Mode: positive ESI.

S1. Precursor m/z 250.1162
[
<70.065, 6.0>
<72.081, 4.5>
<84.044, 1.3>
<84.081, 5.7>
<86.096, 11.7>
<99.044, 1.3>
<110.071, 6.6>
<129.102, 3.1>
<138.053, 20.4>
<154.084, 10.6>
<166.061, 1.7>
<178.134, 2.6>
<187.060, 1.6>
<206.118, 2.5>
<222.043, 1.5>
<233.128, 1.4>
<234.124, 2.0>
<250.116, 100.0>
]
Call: The ion is C10H17N3NaO3+. Likely class: Carboxylic acids and derivatives. This ion alone may not settle the call. Retention 0.7 min.
Assigned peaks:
  70.065 C4H8N+
  72.081 C4H10N+
  84.044 C4H6NO+
  84.081 C5H10N+
  86.096 C5H12N+
  99.044 C5H7O2+
  110.071 C5H8N3+
  129.102 C6H13N2O+
  138.053 C5H9NNaO2+
  154.084 C6H13NNaO2+ loss of C4H4N2O
  166.061 C7H8N3O2+ loss of C3H9NaO
  250.116 C10H17N3NaO3+ precursor

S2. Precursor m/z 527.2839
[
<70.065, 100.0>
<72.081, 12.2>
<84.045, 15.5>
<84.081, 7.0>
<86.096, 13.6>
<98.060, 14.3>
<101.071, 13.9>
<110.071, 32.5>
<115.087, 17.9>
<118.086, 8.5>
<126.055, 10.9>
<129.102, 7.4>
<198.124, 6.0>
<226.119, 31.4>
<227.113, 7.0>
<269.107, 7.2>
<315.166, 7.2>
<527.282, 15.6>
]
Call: Ion C23H39N6O8+, likely [M+H]+ of C23H38N6O8; structure open. Likely class: Polypeptides. Retention 0.7 min.
Assigned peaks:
  70.065 C4H8N+
  72.081 C4H10N+
  84.045 C4H6NO+
  84.081 C5H10N+
  86.096 C5H12N+
  98.060 C5H8NO+
  101.071 C4H9N2O+
  110.071 C5H8N3+
  115.087 C5H11N2O+
  118.086 C5H12NO2+
  126.055 C6H8NO2+
  129.102 C6H13N2O+
  198.124 C9H16N3O2+
  226.119 C10H16N3O3+
  269.107 C19H13N2+
  315.166 C13H23N4O5+
  527.282 C23H39N6O8+ precursor
Ranked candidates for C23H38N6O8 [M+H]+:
  CC(C)C(NC(=O)C(CO)NC(=O)C(CCC(N)=O)NC(=O)C1CCCN1C(=O)C1CCCN1)C(=O)O (in silico), p=0.22
  something else, p=0.78

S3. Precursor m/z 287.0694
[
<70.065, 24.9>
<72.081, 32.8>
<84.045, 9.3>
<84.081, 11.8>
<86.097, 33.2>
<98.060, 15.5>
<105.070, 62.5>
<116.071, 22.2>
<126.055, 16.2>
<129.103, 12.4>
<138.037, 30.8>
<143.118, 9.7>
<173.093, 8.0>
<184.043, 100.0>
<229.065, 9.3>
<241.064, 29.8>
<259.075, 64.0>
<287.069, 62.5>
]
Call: Ion C11H15N2O5S+, likely [M+H]+ of C11H14N2O5S; structure open. Retention 0.7 min.
Assigned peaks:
  70.065 C4H8N+
  72.081 C4H10N+
  84.045 C4H6NO+
  84.081 C5H10N+
  86.097 C5H12N+
  98.060 C5H8NO+
  105.070 C8H9+
  116.071 C5H10NO2+
  126.055 C6H8NO2+
  138.037 C7H8NS+
  173.093 C7H13N2O3+
  184.043 C8H10NO2S+
  229.065 C9H13N2O3S+ loss of C2H2O2
  241.064 C10H13N2O3S+ loss of CH2O2
  259.075 C10H15N2O4S+ loss of CO
  287.069 C11H15N2O5S+ precursor

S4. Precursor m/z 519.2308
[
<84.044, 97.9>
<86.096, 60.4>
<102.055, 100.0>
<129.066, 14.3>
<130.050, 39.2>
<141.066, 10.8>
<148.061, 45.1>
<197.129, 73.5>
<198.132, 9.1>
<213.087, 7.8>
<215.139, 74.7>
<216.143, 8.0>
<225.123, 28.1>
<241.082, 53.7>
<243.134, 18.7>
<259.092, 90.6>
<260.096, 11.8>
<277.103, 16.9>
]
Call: Ion C21H35N4O11+, likely [M+H]+ of C21H34N4O11; structure open. Likely class: Polypeptides. Retention 0.8 min.
Assigned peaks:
  84.044 C4H6NO+
  86.096 C5H12N+
  102.055 C4H8NO2+
  129.066 C5H9N2O2+
  130.050 C5H8NO3+
  141.066 C6H9N2O2+
  148.061 C5H10NO4+
  197.129 C10H17N2O2+
  213.087 C9H13N2O4+
  215.139 C10H19N2O3+
  225.123 C11H17N2O3+
  241.082 C10H13N2O5+
  243.134 C11H19N2O4+
  259.092 C10H15N2O6+
  277.103 C10H17N2O7+
Ranked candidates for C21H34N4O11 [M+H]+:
  CC(C)CC(NC(=O)C(N)CCC(=O)O)C(=O)NC(CCC(=O)O)C(=O)NC(CCC(=O)O)C(=O)O (in silico), p=0.15
  something else, p=0.85

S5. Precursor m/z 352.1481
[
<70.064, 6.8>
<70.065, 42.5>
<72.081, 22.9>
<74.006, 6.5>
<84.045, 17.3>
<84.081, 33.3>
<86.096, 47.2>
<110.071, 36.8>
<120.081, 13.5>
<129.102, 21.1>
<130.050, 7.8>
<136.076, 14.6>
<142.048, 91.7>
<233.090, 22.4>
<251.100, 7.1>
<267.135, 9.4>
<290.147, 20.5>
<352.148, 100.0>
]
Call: Ion C14H23N3NaO6+, likely [M+Na]+ of C14H23N3O6; structure open. Retention 0.8 min.
Assigned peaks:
  70.065 C4H8N+
  72.081 C4H10N+
  84.045 C4H6NO+
  84.081 C5H10N+
  86.096 C5H12N+
  110.071 C5H8N3+
  120.081 C8H10N+
  129.102 C6H13N2O+
  130.050 C5H8NO3+
  136.076 C8H10NO+
  142.048 C4H9NNaO3+
  233.090 C10H14N2NaO3+
  251.100 C10H16N2NaO4+
  267.135 C13H19N2O4+ loss of CH4NNaO2
  290.147 C13H21N3NaO3+ loss of CH2O3
  352.148 C14H23N3NaO6+ precursor
Ranked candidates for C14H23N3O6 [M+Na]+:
  CC(C)C(NC(=O)C1CCC(=O)N1)C(=O)NC(C(=O)O)C(C)O (in silico), p=0.11
  something else, p=0.89

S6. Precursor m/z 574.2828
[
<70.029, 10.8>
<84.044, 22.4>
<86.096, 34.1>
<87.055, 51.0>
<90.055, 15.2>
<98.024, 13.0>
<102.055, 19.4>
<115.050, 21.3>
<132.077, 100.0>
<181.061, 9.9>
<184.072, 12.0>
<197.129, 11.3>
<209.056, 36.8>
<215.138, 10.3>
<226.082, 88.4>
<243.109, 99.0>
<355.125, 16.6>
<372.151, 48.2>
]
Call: Ion C23H40N7O10+, likely [M+H]+ of C23H39N7O10; structure open. Retention 0.9 min.
Assigned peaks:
  70.029 C3H4NO+
  84.044 C4H6NO+
  86.096 C5H12N+
  87.055 C3H7N2O+
  90.055 C3H8NO2+
  98.024 C4H4NO2+
  102.055 C4H8NO2+
  115.050 C4H7N2O2+
  132.077 C4H10N3O2+
  181.061 C8H9N2O3+
  184.072 C7H10N3O3+
  197.129 C10H17N2O2+
  209.056 C9H9N2O4+
  215.138 C10H19N2O3+
  226.082 C9H12N3O4+
  355.125 C14H19N4O7+
  372.151 C14H22N5O7+

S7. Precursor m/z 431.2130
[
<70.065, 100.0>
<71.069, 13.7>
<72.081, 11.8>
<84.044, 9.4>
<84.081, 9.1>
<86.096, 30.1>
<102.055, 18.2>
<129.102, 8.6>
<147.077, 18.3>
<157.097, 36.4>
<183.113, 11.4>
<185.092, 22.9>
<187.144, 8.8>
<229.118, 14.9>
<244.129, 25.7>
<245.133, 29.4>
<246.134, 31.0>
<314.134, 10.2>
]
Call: Ion C18H31N4O8+, likely [M+H]+ of C18H30N4O8; structure open. Retention 0.9 min.
Assigned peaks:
  70.065 C4H8N+
  72.081 C4H10N+
  84.044 C4H6NO+
  84.081 C5H10N+
  86.096 C5H12N+
  102.055 C4H8NO2+
  129.102 C6H13N2O+
  147.077 C5H11N2O3+
  157.097 C7H13N2O2+
  183.113 C9H15N2O2+
  185.092 C8H13N2O3+
  187.144 C9H19N2O2+
  229.118 C10H17N2O4+
  244.129 C10H18N3O4+
  246.134 C11H20NO5+
  314.134 C13H20N3O6+

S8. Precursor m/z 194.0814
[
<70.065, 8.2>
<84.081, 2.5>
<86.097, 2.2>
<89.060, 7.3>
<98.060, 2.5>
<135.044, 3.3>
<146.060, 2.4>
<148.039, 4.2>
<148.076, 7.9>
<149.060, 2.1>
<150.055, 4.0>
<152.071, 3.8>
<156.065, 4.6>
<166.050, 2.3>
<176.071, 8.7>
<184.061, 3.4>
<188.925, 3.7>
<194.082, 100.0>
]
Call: Ion formula probably C10H12NO3+. Retention 1.0 min.
Assigned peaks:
  70.065 C4H8N+
  89.060 C4H9O2+
  98.060 C5H8NO+ loss of C5H4O2
  135.044 C8H7O2+ loss of C2H5NO
  146.060 C9H8NO+ loss of CH4O2
  148.039 C8H6NO2+ loss of C2H6O
  148.076 C9H10NO+ loss of CH2O2
  149.060 C9H9O2+ loss of CH3NO
  150.055 C8H8NO2+ loss of C2H4O
  152.071 C8H10NO2+ loss of C2H2O
  156.065 C7H10NO3+ loss of C3H2
  166.050 C8H8NO3+ loss of C2H4
  176.071 C10H10NO2+ loss of H2O
  194.082 C10H12NO3+ precursor

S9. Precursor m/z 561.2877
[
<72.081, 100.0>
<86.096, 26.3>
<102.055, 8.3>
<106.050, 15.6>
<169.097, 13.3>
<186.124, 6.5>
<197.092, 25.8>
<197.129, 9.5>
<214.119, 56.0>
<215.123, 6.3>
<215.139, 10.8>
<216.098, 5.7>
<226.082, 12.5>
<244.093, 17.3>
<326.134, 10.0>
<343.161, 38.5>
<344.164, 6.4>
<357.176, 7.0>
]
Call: Ion C23H41N6O10+, likely [M+H]+ of C23H40N6O10; structure open. Likely class: Carboxylic acids and derivatives. Retention 1.0 min.
Assigned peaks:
  72.081 C4H10N+
  86.096 C5H12N+
  102.055 C4H8NO2+
  106.050 C3H8NO3+
  169.097 C8H13N2O2+
  186.124 C8H16N3O2+
  197.092 C9H13N2O3+
  197.129 C10H17N2O2+
  214.119 C9H16N3O3+
  215.139 C10H19N2O3+
  216.098 C8H14N3O4+
  226.082 C9H12N3O4+
  244.093 C9H14N3O5+
  326.134 C14H20N3O6+

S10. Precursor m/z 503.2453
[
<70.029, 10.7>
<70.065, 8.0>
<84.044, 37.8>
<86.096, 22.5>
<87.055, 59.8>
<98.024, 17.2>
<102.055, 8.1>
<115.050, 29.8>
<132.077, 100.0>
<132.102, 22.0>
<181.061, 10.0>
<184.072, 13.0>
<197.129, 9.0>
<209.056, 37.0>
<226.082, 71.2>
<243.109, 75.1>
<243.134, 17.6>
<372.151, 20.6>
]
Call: Ion C20H35N6O9+, likely [M+H]+ of C20H34N6O9; structure open. Likely class: Polypeptides. Retention 1.1 min.
Assigned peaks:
  70.029 C3H4NO+
  70.065 C4H8N+
  84.044 C4H6NO+
  86.096 C5H12N+
  87.055 C3H7N2O+
  98.024 C4H4NO2+
  102.055 C4H8NO2+
  115.050 C4H7N2O2+
  132.077 C4H10N3O2+
  132.102 C6H14NO2+
  181.061 C8H9N2O3+
  184.072 C7H10N3O3+
  197.129 C10H17N2O2+
  209.056 C9H9N2O4+
  226.082 C9H12N3O4+
  243.109 C9H15N4O4+
  243.134 C11H19N2O4+
  372.151 C14H22N5O7+
Ranked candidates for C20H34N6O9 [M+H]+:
  CC(C)CC(NC(=O)C(CCC(=O)O)NC(=O)C(CCC(N)=O)NC(=O)C(N)CC(N)=O)C(=O)O (in silico), p=0.08
  CCC(C)C(NC(=O)C(CCC(=O)O)NC(=O)C(CCC(N)=O)NC(=O)C(N)CC(N)=O)C(=O)O (in silico), p=0.03
  something else, p=0.89

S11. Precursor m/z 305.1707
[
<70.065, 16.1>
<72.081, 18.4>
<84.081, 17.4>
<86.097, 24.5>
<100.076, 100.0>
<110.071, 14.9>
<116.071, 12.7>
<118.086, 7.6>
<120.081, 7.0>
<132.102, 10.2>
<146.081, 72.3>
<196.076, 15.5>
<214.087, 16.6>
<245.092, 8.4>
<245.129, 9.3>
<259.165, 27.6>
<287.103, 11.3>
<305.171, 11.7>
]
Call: Ion C13H25N2O6+, likely [M+H]+ of C13H24N2O6; structure open. Likely class: Carboxylic acids and derivatives. Retention 1.2 min.
Assigned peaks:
  70.065 C4H8N+
  72.081 C4H10N+
  84.081 C5H10N+
  86.097 C5H12N+
  100.076 C5H10NO+
  116.071 C5H10NO2+
  118.086 C5H12NO2+
  120.081 C8H10N+
  132.102 C6H14NO2+
  146.081 C6H12NO3+
  259.165 C12H23N2O4+ loss of CH2O2
  305.171 C13H25N2O6+ precursor
Ranked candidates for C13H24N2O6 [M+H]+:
  CCC(C)C(NC(=O)C(NC(C)C(=O)O)C(C)O)C(=O)O (in silico), p=0.05
  CCC(C)C(NC(=O)C(C)NC(C(=O)O)C(C)O)C(=O)O (in silico), p=0.05
  something else, p=0.90

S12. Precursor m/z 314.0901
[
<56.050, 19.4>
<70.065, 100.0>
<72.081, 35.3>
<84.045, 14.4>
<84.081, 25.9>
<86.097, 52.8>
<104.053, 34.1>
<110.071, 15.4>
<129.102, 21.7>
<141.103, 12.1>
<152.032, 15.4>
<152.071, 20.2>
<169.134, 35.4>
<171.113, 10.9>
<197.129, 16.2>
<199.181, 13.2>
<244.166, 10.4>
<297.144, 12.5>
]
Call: The ion is C14H17KN3O3+. Likely class: Carboxylic acids and derivatives. This ion alone may not settle the call. Retention 1.3 min.
Assigned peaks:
  56.050 C3H6N+
  70.065 C4H8N+
  72.081 C4H10N+
  84.045 C4H6NO+
  84.081 C5H10N+
  86.097 C5H12N+
  110.071 C5H8N3+
  129.102 C6H13N2O+
  141.103 C7H13N2O+
  152.071 C8H10NO2+
  171.113 C8H15N2O2+

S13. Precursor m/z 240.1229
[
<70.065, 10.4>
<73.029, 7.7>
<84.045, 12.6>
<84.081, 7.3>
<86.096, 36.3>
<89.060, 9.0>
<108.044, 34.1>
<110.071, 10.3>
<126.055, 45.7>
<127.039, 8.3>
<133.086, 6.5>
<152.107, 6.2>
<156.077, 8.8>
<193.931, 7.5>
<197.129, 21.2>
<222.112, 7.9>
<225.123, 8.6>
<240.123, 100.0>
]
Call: The ion is C12H18NO4+. Retention 1.5 min.
Assigned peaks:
  70.065 C4H8N+
  73.029 C3H5O2+
  84.045 C4H6NO+
  84.081 C5H10N+
  86.096 C5H12N+
  89.060 C4H9O2+
  108.044 C6H6NO+
  126.055 C6H8NO2+
  127.039 C6H7O3+
  133.086 C6H13O3+
  152.107 C9H14NO+ loss of C3H4O3
  222.112 C12H16NO3+ loss of H2O
  240.123 C12H18NO4+ precursor

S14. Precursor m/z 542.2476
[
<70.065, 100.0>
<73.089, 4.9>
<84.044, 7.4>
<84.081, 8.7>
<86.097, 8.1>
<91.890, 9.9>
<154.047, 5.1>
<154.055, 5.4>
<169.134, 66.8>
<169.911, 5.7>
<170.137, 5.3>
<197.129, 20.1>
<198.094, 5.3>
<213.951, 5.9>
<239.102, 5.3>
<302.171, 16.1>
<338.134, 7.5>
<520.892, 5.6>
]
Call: Ion C23H36N5O10+, likely [M+H]+ of C23H35N5O10; structure open. Retention 1.5 min.
Assigned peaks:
  70.065 C4H8N+
  84.044 C4H6NO+
  84.081 C5H10N+
  86.097 C5H12N+
  169.134 C9H17N2O+
  197.129 C10H17N2O2+
  239.102 C11H15N2O4+
  302.171 C13H24N3O5+
Ranked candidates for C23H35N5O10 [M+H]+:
  CC(C)C(NC(=O)C1CCCN1C(=O)C(CCC(=O)O)NC(=O)C1CCC(=O)N1)C(=O)NC(CO)C(=O)O (in silico), p=0.19
  something else, p=0.81

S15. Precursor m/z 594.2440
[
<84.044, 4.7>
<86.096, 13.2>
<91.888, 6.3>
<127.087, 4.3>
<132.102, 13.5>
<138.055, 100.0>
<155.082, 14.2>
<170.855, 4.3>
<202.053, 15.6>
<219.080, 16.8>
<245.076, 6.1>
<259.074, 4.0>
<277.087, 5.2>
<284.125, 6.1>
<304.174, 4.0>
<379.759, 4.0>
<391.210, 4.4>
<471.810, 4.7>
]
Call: Ion C23H40N5O11S+, likely [M+H]+ of C23H39N5O11S; structure open. Retention 1.6 min.
Assigned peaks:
  84.044 C4H6NO+
  86.096 C5H12N+
  127.087 C6H11N2O+
  132.102 C6H14NO2+
  138.055 C7H8NO2+
  155.082 C7H11N2O2+
  202.053 C8H12NO3S+
  245.076 C9H13N2O6+

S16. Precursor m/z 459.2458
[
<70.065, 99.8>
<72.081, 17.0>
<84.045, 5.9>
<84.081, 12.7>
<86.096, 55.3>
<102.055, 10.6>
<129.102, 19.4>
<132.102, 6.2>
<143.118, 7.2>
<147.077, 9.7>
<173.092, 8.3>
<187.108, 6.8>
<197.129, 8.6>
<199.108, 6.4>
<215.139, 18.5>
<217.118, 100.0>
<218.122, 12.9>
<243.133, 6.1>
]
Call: Ion C20H35N4O8+, likely [M+H]+ of C20H34N4O8; structure open. Likely class: Polypeptides. Retention 1.6 min.
Assigned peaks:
  70.065 C4H8N+
  72.081 C4H10N+
  84.045 C4H6NO+
  84.081 C5H10N+
  86.096 C5H12N+
  102.055 C4H8NO2+
  129.102 C6H13N2O+
  132.102 C6H14NO2+
  143.118 C7H15N2O+
  147.077 C5H11N2O3+
  173.092 C7H13N2O3+
  187.108 C8H15N2O3+
  197.129 C10H17N2O2+
  199.108 C9H15N2O3+
  215.139 C10H19N2O3+
  217.118 C9H17N2O4+
  243.133 C11H19N2O4+
Ranked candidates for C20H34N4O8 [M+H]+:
  CCC(C)C(NC(=O)C(N)CCC(=O)O)C(=O)N1CCCC1C(=O)NC(C(=O)O)C(C)O (in silico), p=0.16
  something else, p=0.84

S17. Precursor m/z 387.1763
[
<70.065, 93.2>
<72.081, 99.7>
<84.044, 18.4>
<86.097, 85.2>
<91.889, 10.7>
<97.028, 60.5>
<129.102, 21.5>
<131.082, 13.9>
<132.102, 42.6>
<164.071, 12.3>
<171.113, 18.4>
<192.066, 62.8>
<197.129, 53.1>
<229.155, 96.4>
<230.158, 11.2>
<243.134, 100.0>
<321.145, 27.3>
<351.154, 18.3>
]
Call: Best formula C17H26N2O8 as [M+H]+; not identified further. Retention 1.6 min.
Assigned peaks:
  70.065 C4H8N+
  72.081 C4H10N+
  84.044 C4H6NO+
  86.097 C5H12N+
  97.028 C5H5O2+
  129.102 C6H13N2O+
  131.082 C5H11N2O2+
  132.102 C6H14NO2+
  164.071 C9H10NO2+
  171.113 C8H15N2O2+
  192.066 C10H10NO3+
  197.129 C10H17N2O2+
  229.155 C11H21N2O3+
  243.134 C11H19N2O4+
  321.145 C16H21N2O5+ loss of CH6O3

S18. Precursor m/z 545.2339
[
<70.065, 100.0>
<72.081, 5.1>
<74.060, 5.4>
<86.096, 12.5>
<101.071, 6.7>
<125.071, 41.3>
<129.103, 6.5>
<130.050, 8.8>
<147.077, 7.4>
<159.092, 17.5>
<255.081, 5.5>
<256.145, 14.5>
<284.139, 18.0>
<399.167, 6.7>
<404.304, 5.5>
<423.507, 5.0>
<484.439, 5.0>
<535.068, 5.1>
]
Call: Ion C25H33N6O8+, likely [M+H]+ of C25H32N6O8; structure open. Likely class: Polypeptides. Retention 1.7 min.
Assigned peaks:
  70.065 C4H8N+
  72.081 C4H10N+
  74.060 C3H8NO+
  86.096 C5H12N+
  101.071 C4H9N2O+
  125.071 C6H9N2O+
  129.103 C6H13N2O+
  130.050 C5H8NO3+
  147.077 C5H11N2O3+
  159.092 C10H11N2+
  255.081 C19H11O+
  256.145 C15H18N3O+
  284.139 C16H18N3O2+
  399.167 C20H23N4O5+
Ranked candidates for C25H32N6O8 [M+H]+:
  NC(=O)CCC(NC(=O)C(CC(=O)O)NC(=O)C(Cc1c[nH]c2ccccc12)NC(=O)C1CCCN1)C(=O)O (in silico), p=0.22
  something else, p=0.78

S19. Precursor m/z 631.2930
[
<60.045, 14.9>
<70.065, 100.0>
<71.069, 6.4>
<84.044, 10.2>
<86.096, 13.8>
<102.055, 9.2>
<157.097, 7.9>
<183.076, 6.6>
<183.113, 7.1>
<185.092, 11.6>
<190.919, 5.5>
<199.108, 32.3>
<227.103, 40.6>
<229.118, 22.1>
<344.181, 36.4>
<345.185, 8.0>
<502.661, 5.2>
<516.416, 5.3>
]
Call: Ion C26H43N6O12+, likely [M+H]+ of C26H42N6O12; structure open. Likely class: Polypeptides. Retention 1.8 min.
Assigned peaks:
  60.045 C2H6NO+
  70.065 C4H8N+
  84.044 C4H6NO+
  86.096 C5H12N+
  102.055 C4H8NO2+
  157.097 C7H13N2O2+
  183.076 C8H11N2O3+
  183.113 C9H15N2O2+
  185.092 C8H13N2O3+
  199.108 C9H15N2O3+
  227.103 C10H15N2O4+
  229.118 C10H17N2O4+
  344.181 C15H26N3O6+

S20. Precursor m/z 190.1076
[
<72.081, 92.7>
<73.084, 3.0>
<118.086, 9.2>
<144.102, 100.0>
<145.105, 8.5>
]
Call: The ion is C8H16NO4+. Likely class: Carboxylic acids and derivatives. Retention 1.8 min.
Assigned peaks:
  72.081 C4H10N+
  118.086 C5H12NO2+ loss of C3H4O2
  144.102 C7H14NO2+ loss of CH2O2

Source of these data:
Source: Lactobacillus plantarum
Mass spectrometer: Q Exactive
Preparation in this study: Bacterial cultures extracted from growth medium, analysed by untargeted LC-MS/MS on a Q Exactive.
Time: 72 h
Strain: G000203855 | Lactiplantibacillus plantarum ATCC BAA 793
Treatment: bile acids added
Material: bacterial culture
Project: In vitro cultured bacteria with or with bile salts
Keywords: Bile acids, Mono-culture
MassIVE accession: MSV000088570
